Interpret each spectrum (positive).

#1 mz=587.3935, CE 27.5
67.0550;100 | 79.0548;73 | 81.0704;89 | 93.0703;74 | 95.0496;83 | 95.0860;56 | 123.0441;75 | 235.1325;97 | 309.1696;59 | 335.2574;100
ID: The ion is C35H55O7+. Estimated probability 0.97.

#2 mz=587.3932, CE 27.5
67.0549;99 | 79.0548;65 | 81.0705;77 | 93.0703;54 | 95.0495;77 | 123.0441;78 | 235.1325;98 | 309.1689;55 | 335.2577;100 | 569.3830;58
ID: The ion is C35H55O7+. Estimated probability 0.97.

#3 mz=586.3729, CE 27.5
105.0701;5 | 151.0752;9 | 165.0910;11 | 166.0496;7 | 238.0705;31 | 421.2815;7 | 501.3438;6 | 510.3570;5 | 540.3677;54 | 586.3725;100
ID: C34H52NO7+; most likely C34H51NO7 as [M+H]+. No structure assigned. Estimated probability 0.84.

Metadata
Source given for the study: Dioscorea bulbifera
Instrument: Q Exactive
Data set: Reference metabolome of Dioscorea bulbifera, several tissues, redundant spectra removed
